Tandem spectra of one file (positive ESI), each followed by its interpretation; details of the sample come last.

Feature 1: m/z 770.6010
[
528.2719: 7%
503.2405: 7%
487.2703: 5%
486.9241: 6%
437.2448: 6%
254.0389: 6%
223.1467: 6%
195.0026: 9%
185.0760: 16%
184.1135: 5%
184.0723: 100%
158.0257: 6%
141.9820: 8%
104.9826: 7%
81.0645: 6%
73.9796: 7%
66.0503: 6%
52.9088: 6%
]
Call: [M+H]+ of PC O-36:3, C44H84NO7P (rule-based lipid annotation). Eluted at 7.5 min.

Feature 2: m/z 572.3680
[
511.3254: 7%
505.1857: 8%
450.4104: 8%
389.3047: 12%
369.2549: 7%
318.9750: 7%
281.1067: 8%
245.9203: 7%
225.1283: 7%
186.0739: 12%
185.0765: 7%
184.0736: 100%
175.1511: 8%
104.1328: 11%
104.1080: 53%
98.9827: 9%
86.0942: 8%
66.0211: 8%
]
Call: LPC 22:4, C30H54NO7P, [M+H]+; lysophosphatidylcholine by its class-specific fragments. Eluted at 7.0 min.
Assigned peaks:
104.1080: C5H14NO+
225.1283: C16H17O+
369.2549: C21H38O3P+
389.3047: C25H41O3+

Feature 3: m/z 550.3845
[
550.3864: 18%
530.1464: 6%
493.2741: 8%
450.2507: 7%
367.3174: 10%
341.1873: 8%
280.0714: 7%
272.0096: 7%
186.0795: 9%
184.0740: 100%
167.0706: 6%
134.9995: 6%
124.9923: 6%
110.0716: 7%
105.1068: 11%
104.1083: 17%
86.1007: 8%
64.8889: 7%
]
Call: Lipid: LPC 20:1 (C28H56NO7P, [M+H]+). Eluted at 7.6 min.
Assigned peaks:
167.0706: C9H11O3+
550.3864: C28H57NO7P+ (precursor)

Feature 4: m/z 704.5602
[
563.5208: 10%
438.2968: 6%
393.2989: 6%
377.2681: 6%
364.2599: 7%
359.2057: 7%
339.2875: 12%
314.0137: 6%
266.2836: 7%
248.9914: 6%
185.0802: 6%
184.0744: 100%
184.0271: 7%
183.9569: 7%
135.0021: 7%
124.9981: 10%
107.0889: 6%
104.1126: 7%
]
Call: Lipid: PC O-31:1 (C39H78NO7P, [M+H]+). Sum composition; the individual chains are not resolved. Eluted at 8.1 min.
Assigned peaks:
266.2836: C18H36N+
339.2875: C21H39O3+
364.2599: C18H39NO4P+
377.2681: C23H37O4+
438.2968: C21H45NO6P+

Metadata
Organism or sample type: Homo sapiens
MS platform: maXis
Material: sputum
Method: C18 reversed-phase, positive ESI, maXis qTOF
Dataset: Cross Sectional CF Sputum Samples
MassIVE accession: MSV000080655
